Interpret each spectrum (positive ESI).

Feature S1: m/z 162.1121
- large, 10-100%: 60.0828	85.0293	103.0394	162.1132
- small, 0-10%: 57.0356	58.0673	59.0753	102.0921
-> Main product ions: 103.0394 C4H7O3+, 85.0293 C4H5O2+. Composition C7H16NO3+; not identified further. Likely class: Organonitrogen compounds. Retention 22 s.

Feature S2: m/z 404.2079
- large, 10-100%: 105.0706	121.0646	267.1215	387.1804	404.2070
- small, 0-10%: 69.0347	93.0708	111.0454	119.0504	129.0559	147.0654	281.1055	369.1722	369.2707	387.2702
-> Main product ions: 387.1804 C22H27O6+, 267.1215 C14H19O5+, 121.0646 C8H9O+, 105.0706 C8H9+. C22H30NO6+; most likely C22H26O6 as [M+NH4]+. No structure assigned. Retention 35 s.
Possible structures for C22H26O6 [M+NH4]+ (probability): Cc1ccc(C2OC3COC(c4ccc(C)cc4)OC3C(C(O)CO)O2)cc1 (0.47) | Cc1cccc(C2OC3COC(c4cccc(C)c4)OC3C(C(O)CO)O2)c1 (0.06) | Cc1ccccc1C1OC2COC(c3ccccc3C)OC2C(C(O)CO)O1 (0.05) | Cc1ccc(C2OCC(C3OC(c4ccc(C)cc4)OC3C(O)CO)O2)cc1 (0.04) | none of these (0.38)

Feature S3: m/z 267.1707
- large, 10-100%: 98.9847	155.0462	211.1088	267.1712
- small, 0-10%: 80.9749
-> Main product ions: 211.1088 C8H20O4P+, 155.0462 C4H12O4P+, 98.9847 H4O4P+. Best structure, with high confidence: Tributyl phosphate, CCCCOP(=O)(OCCCC)OCCCC (C12H27O4P, [M+H]+). Likely class: Organic phosphoric acids and derivatives. Retention 70 s.
Possible structures for C12H27O4P [M+H]+ (probability): Tributyl phosphate, CCCCOP(=O)(OCCCC)OCCCC (0.92) | none of these (0.08)

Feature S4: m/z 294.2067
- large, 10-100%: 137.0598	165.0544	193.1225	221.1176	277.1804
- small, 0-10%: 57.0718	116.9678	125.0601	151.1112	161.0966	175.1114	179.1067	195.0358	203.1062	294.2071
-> Composition C17H28NO3+; not identified further. Retention 53 s.

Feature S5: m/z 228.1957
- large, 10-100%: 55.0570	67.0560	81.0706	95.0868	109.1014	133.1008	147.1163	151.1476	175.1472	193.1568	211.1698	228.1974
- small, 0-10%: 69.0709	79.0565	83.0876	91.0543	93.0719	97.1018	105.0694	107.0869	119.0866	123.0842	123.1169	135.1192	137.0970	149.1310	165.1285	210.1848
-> Composition C13H26NO2+; not identified further. Likely class: Fatty Acyls. Retention 34 s.

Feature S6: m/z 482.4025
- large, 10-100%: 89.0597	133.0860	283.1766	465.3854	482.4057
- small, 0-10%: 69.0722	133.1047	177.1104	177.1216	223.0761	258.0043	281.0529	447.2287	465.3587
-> C25H56NO7+; most likely C25H52O7 as [M+NH4]+. No structure assigned. Likely class: Organooxygen compounds. Retention 7 s.
Possible structures for C25H52O7 [M+NH4]+ (probability): CCCCCCCCCCCCCOCCOCCOCCOCCOCCOCCO (0.20) | CCCCCCCCCCCC(C)OCCOCCOCCOCCOCCOCCO (in silico) (0.10) | none of these (0.70)

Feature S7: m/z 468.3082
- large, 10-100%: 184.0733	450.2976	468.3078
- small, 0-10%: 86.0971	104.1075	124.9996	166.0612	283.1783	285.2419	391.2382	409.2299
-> lysophosphatidylcholine; LPC 14:0; C22H46NO7P; [M+H]+. Retention 66 s.

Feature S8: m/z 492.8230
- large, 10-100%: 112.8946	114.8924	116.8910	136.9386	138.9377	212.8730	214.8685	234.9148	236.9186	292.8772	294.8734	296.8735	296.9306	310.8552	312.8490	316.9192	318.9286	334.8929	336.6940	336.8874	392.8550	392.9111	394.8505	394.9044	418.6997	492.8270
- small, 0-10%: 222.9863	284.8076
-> Unknown. Retention 24 s.

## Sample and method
Species: Mus musculus
Strain: BKS (C57BLKS/J)
Method: QTOF positive mode
Treatment: high-fat diet (54% kcal lard)
Time: 36 weeks of age
Material: sciatic nerve
Genotype: wild type
Study: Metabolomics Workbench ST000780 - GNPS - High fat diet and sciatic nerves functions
